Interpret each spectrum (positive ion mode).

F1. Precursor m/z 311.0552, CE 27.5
139.0543 55 C11H7+
141.0699 46
149.0233 11 C8H5O3+
167.0493 62 C12H7O+
169.0648 19
195.0443 78
197.0599 41 C13H9O2+
223.0393 32
225.0548 98 C14H9O3+
251.0343 22
253.0497 406 C15H9O4+
255.0649 12 C15H11O4+
281.0447 211 C16H9O5+
311.0551 999 C17H11O6+ precursor
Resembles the [M+H]+ spectrum of Pseudobaptigenin (O=c1c(-c2ccc3c(c2)OCO3)coc2cc(O)ccc12, m/z 283.0601); the precursor differs by +CO. Ion C17H11O6+, neutral C17H10O6. The formula is firmer than the structure. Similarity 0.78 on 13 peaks.

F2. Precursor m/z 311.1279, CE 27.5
91.0548 464 C7H7+
105.0703 474 C8H9+
161.0598 130 C10H9O2+
175.0391 161 C10H7O3+
175.0754 104 C11H11O2+
187.0754 191 C12H11O2+
189.0548 170 C11H9O3+
189.0909 105 C12H13O2+
215.0703 568 C13H11O3+
253.0860 363 C16H13O3+
267.1019 122 C17H15O3+
267.1379 230 C18H19O2+
293.1172 999 C19H17O3+
311.1277 217 C19H19O4+ precursor
The ion is C19H19O4+.

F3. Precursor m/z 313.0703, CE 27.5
128.0623 27
156.0571 33
184.0521 61
212.0470 113 C13H8O3+•
240.0418 171 C14H8O4+•
253.0495 26
255.0655 44 C15H11O4+
268.0368 139 C15H8O5+•
270.0517 15
283.0243 17
283.0602 57 C16H11O5+
297.0395 16 C16H9O6+
298.0473 433 C16H10O6+•
313.0707 999 C17H13O6+ precursor
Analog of 1-O-Methylparietin (COc1cc(OC)c2c(c1)C(=O)c1cc(C)cc(O)c1C2=O); mass difference +13.9793, +O -H2. Ion C17H13O6+, neutral C17H12O6. The formula is firmer than the structure. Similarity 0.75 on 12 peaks.

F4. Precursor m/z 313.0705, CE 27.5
128.0624 31
156.0576 33
183.0441 20
184.0522 60
212.0470 99 C13H8O3+•
240.0419 149 C14H8O4+•
253.0494 34
255.0654 45 C15H11O4+
268.0370 144 C15H8O5+•
269.0810 16
283.0606 46 C16H11O5+
297.0757 24
298.0475 371 C16H10O6+•
313.0712 999 C17H13O6+ precursor
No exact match. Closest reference: 1-O-Methylparietin, COc1cc(OC)c2c(c1)C(=O)c1cc(C)cc(O)c1C2=O ([M+H]+ 299.0914), shifted by +13.9793 (+O -H2). Formula C17H12O6, [M+H]+. The formula is firmer than the structure. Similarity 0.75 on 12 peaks.

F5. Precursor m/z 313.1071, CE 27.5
121.0651 118 C8H9O+
133.0286 53 C8H5O2+
148.0520 306 C9H8O2+•
151.0391 25 C8H7O3+
227.0703 26 C14H11O3+
255.0653 55 C15H11O4+
257.1175 37
266.0574 45 C16H10O4+•
269.0815 20 C16H13O4+
270.0886 21
281.0810 197 C17H13O4+
297.0760 89 C17H13O5+
298.0835 155 C17H14O5+•
313.1069 999 C18H17O5+ precursor
Level 3: related to the [M+H]+ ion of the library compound, COC(=O)c1ccc2c(c1)C(=O)C(=Cc1ccc(OC)cc1OC)O2, with -CO (-27.9949 Da). So [M+H]+ of C18H16O5. The link is tentative.

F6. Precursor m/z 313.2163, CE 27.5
57.0708 120 C4H9+
69.0707 80 C5H9+
81.0706 149 C6H9+
95.0861 216 C7H11+
105.0704 108 C8H9+
107.0860 305 C8H11+
119.0858 69 C9H11+
149.1327 99 C11H17+
163.0755 163 C10H11O2+
165.0912 185 C10H13O2+
269.0808 97
295.2051 71 C21H27O+
297.0757 138
313.2162 999 C21H29O2+ precursor
The ion is C21H29O2+.

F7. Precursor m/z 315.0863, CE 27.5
133.0649 22
153.0546 22
161.0600 23
174.0676 19
229.0499 25 C13H9O4+
239.0339 18
241.0496 115 C14H9O4+
257.0449 40 C14H9O5+
269.0443 108
271.0604 28 C15H11O5+
285.0396 21
299.0549 20 C16H11O6+
300.0628 703 C16H12O6+•
315.0861 999 C17H15O6+ precursor
Tentative: Jaranol (C17H14O6, [M+H]+), COc1cc(O)c2c(=O)c(OC)c(-c3ccc(O)cc3)oc2c1, or a close isomer. The isomer Irisolidone (COc1ccc(-c2coc3cc(O)c(OC)c(O)c3c2=O)cc1) fits about as well. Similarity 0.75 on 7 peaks.

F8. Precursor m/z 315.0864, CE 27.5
123.0444 43 C7H7O2+
133.0284 65 C8H5O2+
137.0598 122 C8H9O2+
148.0520 371 C9H8O2+•
151.0391 41 C8H7O3+
153.0185 28 C7H5O4+
153.0546 74
257.0448 31 C14H9O5+
259.0965 33
268.0369 41 C15H8O5+•
283.0604 93 C16H11O5+
299.0547 55 C16H11O6+
300.0629 151 C16H12O6+•
315.0862 999 C17H15O6+ precursor
Level 3: related to the [M+H]+ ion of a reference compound, COC(=O)c1ccc2c(c1)C(=O)C(=Cc1ccc(OC)cc1OC)O2, with -C2H2 (-26.0157 Da). That gives C17H14O6 ([M+H]+). Reads as C2H2 fewer. The formula is firmer than the structure.

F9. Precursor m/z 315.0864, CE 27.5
109.0289 35 C6H5O2+
155.0341 29 C7H7O4+
182.0206 22 C8H6O5+•
198.0677 31 C13H10O2+•
199.0752 23 C13H11O2+
226.0628 28 C14H10O3+•
227.0705 44 C14H11O3+
255.0656 39 C15H11O4+
257.0444 18 C14H9O5+
259.0968 77 C15H15O4+
271.0605 31 C15H11O5+
272.0681 39 C15H12O5+•
300.0629 143 C16H12O6+•
315.0862 999 C17H15O6+ precursor
Neutral formula C17H14O6 ([M+H]+); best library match Dipteryxin, SMILES COc1ccc(-c2coc3c(O)c(O)c(OC)cc3c2=O)cc1.

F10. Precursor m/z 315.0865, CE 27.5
134.0362 26
167.0343 71 C8H7O4+
184.0367 40 C8H8O5+•
212.0467 29
229.0498 29 C13H9O4+
240.0417 42 C14H8O4+•
243.0656 58 C14H11O4+
244.0729 41 C14H12O4+•
255.0652 49 C15H11O4+
272.0682 30 C15H12O5+•
283.0605 57 C16H11O5+
299.0552 55 C16H11O6+
300.0629 298 C16H12O6+•
315.0863 999 C17H15O6+ precursor
Level 2: Odoratin | C17H14O6 | [M+H]+ | COc1ccc(-c2coc3cc(O)c(OC)cc3c2=O)cc1O.

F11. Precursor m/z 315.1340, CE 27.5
96.0813 53 C6H10N+
108.0812 107 C7H10N+
110.0968 81 C7H12N+
120.0447 136 C7H6NO+
120.0811 84 C8H10N+
136.0758 192 C8H10NO+
138.0914 90 C8H12NO+
148.0757 55 C9H10NO+
154.0863 238 C8H12NO2+
162.0550 999 C9H8NO2+
166.0865 221 C9H12NO2+
297.1234 84 C17H17N2O3+
300.0628 89
315.1329 95 C17H19N2O4+ precursor
Ion C17H19N2O4+, likely [M+H]+ of C17H18N2O4; structure open.

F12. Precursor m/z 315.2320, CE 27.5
69.0707 460 C5H9+
81.0707 246 C6H9+
91.0549 164 C7H7+
95.0860 162 C7H11+
105.0703 227 C8H9+
109.1017 188 C8H13+
117.0702 521 C9H9+
119.0860 181 C9H11+
131.0857 271 C10H11+
177.0914 345 C11H13O2+
189.1274 234 C13H17O+
191.1069 247 C12H15O2+
300.0627 304
315.2325 999 C21H31O2+ precursor
The ion is C21H31O2+.

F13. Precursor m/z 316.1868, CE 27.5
56.0504 119 C3H6N+
74.0609 43 C3H8NO+
84.0815 39 C5H10N+
97.0766 243 C5H9N2+
101.0714 43 C4H9N2O+
112.0761 322 C6H10NO+
130.0864 120 C6H12NO2+
141.1024 56 C7H13N2O+
143.0816 63 C6H11N2O2+
187.1079 79 C8H15N2O3+
254.1502 129 C12H20N3O3+
272.1607 111 C12H22N3O4+
298.1773 41 C14H24N3O4+
316.1868 999 C14H26N3O5+ precursor
Ion C14H26N3O5+, likely [M+H]+ of C14H25N3O5; structure open.

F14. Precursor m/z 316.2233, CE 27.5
69.0708 68 C5H9+
86.0971 999 C5H12N+
97.0655 14
102.0554 17
109.0291 17
112.0761 28
130.0656 15
132.1022 49 C6H14NO2+
153.0550 31
157.0764 17
157.1338 532 C8H17N2O+
185.1287 205 C9H17N2O2+
203.1401 32
298.0804 17
Ion C15H30N3O4+, likely [M+H]+ of C15H29N3O4; structure open.
Candidates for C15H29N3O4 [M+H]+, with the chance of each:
Ala-Ile-Ile, CCC(C)C(NC(=O)C(NC(=O)C(C)N)C(C)CC)C(=O)O, p=0.08
Ala-Ile-Leu, CCC(C)C(NC(=O)C(C)N)C(=O)NC(CC(C)C)C(=O)O, p=0.06
Ala-Leu-Ile, CCC(C)C(NC(=O)C(CC(C)C)NC(=O)C(C)N)C(=O)O, p=0.05
Ala-Leu-Leu, CC(C)CC(NC(=O)C(CC(C)C)NC(=O)C(C)N)C(=O)O, p=0.03
not listed, p=0.78

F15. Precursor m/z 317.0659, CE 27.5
92.0263 25 C6H4O+•
93.0342 25 C6H5O+
153.0184 162 C7H5O4+
153.0546 57 C8H9O3+
217.0495 33 C12H9O4+
228.0416 33 C13H8O4+•
229.0498 76 C13H9O4+
245.0449 36 C13H9O5+
257.0447 41 C14H9O5+
273.0397 33 C14H9O6+
274.0475 68 C14H10O6+•
285.0395 82 C15H9O6+
302.0422 201 C15H10O7+•
317.0658 999 C16H13O7+ precursor
The ion is C16H13O7+. Likely class: Flavonoids.

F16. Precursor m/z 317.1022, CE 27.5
79.0549 16
110.0368 19
125.0601 16
138.0313 171 C7H6O3+•
153.0547 999 C8H9O3+
177.0547 16
285.0772 15
Ion C17H17O6+, likely [M+H]+ of C17H16O6; structure open. Likely class: Isoflavonoids.
Candidates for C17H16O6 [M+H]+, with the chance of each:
Melilotocarpan D, COc1ccc2c(c1O)OC1c3ccc(OC)c(O)c3OCC21, p=0.06
COc1cc2c(cc1O)OCC1c3ccc(OC)c(O)c3OC21, p=0.05
not listed, p=0.89

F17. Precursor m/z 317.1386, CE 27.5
60.0453 90
67.0550 15
79.0550 26
91.0548 67 C7H7+
109.1016 18
110.0365 22
119.0858 17
121.0651 177
138.0312 252 C7H6O3+•
139.0754 31
151.0755 530 C9H11O2+
153.0547 999 C8H9O3+
165.0912 19 C10H13O2+
177.0911 79 C11H13O2+
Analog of Duartin (-) (COc1ccc(C2COc3c(ccc(O)c3OC)C2)c(OC)c1O); mass difference -15.9949, -O. That gives C18H20O5 ([M+H]+). The link is tentative. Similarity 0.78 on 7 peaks.

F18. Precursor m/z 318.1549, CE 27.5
69.0344 40 C4H5O+
69.0706 19
81.0340 16
85.0291 67 C4H5O2+
96.0451 29
96.0815 22
97.0290 29
97.0526 26
110.0605 62 C6H8NO+
110.0969 39
126.0916 94 C7H12NO+
138.0915 229 C8H12NO+
156.1021 999 C8H14NO2+
255.0650 19
Ion C14H24NO7+, likely [M+H]+ of C14H23NO7; structure open.

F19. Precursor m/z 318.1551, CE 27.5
61.0293 136 C2H5O2+
69.0344 189 C4H5O+
69.9802 92
81.0342 83 C5H5O+
85.0291 999 C4H5O2+
91.0396 90 C3H7O3+
97.0290 271 C5H5O2+
109.0289 104 C6H5O2+
121.0652 631 C8H9O+
127.0392 212 C6H7O3+
145.0497 404 C6H9O4+
156.1021 97 C8H14NO2+
180.0870 110 C6H14NO5+
187.0754 78 C12H11O2+
The ion is C14H24NO7+. Likely class: Organooxygen compounds.

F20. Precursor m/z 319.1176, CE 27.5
99.0445 24
119.0855 12
127.0392 32
139.0755 12
147.0441 119 C9H7O2+
167.0705 55 C9H11O3+
175.0394 16
176.0470 57
191.0703 999 C11H11O3+
193.0858 13
217.0858 31
273.1123 16
301.1067 90 C17H17O5+
319.1183 74 C17H19O6+ precursor
Ion C17H19O6+, likely [M+H]+ of C17H18O6; structure open.

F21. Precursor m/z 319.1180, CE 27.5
81.0706 11
118.0416 19
129.0549 29
137.0599 30
146.0364 39
157.0497 48 C7H9O4+
161.0598 999 C10H9O2+
187.0756 18
215.0707 18
286.0837 54
301.1071 42 C17H17O5+
319.1180 73 C17H19O6+ precursor
The ion is C17H19O6+.

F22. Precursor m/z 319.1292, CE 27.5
72.0816 50 C4H10N+
157.1058 52
226.1102 105 C14H14N2O+•
227.1180 118 C14H15N2O+
228.1021 53 C14H14NO2+
255.1130 86 C15H15N2O2+
270.1001 179 C15H14N2O3+•
272.1157 152 C15H16N2O3+•
273.1234 87 C15H17N2O3+
277.1294 72
283.1079 83 C16H15N2O3+
301.1185 999 C16H17N2O4+
302.1252 62
319.1269 297 C16H19N2O5+ precursor
Ion C16H19N2O5+, likely [M+H]+ of C16H18N2O5; structure open.

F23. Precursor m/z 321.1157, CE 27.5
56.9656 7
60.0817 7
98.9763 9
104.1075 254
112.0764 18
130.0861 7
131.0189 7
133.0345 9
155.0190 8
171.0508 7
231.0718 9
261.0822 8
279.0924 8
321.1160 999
No annotation.

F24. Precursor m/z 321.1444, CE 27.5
67.0551 106 C5H7+
81.0341 19
81.0706 24
91.0548 22
93.0705 26
94.0657 96 C6H8N+
95.0862 26
122.0604 312 C7H8NO+
136.0759 625 C8H10NO+
145.0280 17
164.0708 999 C9H10NO2+
177.0547 21
182.0814 737 C9H12NO3+
203.0345 20
The ion is C16H21N2O5+.

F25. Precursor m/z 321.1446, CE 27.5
67.0551 137 C5H7+
81.0705 39
91.0549 33
93.0704 41 C7H9+
94.0657 137 C6H8N+
95.0497 29
95.0862 40 C7H11+
122.0604 384 C7H8NO+
136.0759 663 C8H10NO+
164.0708 999 C9H10NO2+
182.0814 605 C9H12NO3+
203.0338 29
216.1022 34
304.1180 31
The ion is C16H21N2O5+.

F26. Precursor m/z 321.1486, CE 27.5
91.0548 133 C7H7+
166.0780 57 C13H10+•
178.0779 58 C14H10+•
183.0806 70
201.0547 70 C12H9O3+
203.1068 57 C13H15O2+
211.0755 78
215.0702 95 C13H11O3+
215.1061 103 C14H15O2+
237.0910 69 C16H13O2+
243.1014 245 C15H15O3+
267.1017 184 C17H15O3+
279.1023 77 C18H15O3+
321.1485 999 C21H21O3+ precursor
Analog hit: a known compound | COc1cc(CCc2ccccc2)c(C(=O)O)c2c1CC(C(C)(C)O)O2 | [M+H-H2O]+ | delta -18.0106 | -H2O. Ion formula C21H21O3+. The link is tentative.

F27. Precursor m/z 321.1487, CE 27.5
91.0548 148 C7H7+
103.0545 69 C8H7+
178.0779 50 C14H10+•
183.0806 82 C13H11O+
203.1066 56 C13H15O2+
211.0754 86 C14H11O2+
215.0704 118 C13H11O3+
215.1062 104 C14H15O2+
237.0912 73 C16H13O2+
243.1013 238 C15H15O3+
253.0857 66 C16H13O3+
267.1017 206 C17H15O3+
279.1018 52 C18H15O3+
321.1484 999 C21H21O3+ precursor
The ion is C21H21O3+.

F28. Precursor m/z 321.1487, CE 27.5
91.0549 142 C7H7+
103.0548 61 C8H7+
166.0781 51 C13H10+•
178.0778 52 C14H10+•
183.0808 86 C13H11O+
203.1069 63 C13H15O2+
211.0754 67 C14H11O2+
215.0705 116 C13H11O3+
215.1061 88 C14H15O2+
237.0913 58 C16H13O2+
243.1015 224 C15H15O3+
253.0865 53 C16H13O3+
267.1022 194 C17H15O3+
321.1487 999 C21H21O3+ precursor
The ion is C21H21O3+.

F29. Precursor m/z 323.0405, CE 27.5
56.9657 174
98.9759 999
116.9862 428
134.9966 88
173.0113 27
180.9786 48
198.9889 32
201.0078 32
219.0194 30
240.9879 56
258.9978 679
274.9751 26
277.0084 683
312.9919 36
Unassigned.

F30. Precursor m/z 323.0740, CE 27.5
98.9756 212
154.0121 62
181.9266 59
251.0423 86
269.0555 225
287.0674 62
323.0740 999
Unknown.

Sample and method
Study organism: Amorpha fruticosa
MS platform: Q Exactive
Study: Reference metabolome of Amorpha fruticosa, several tissues, redundant spectra removed
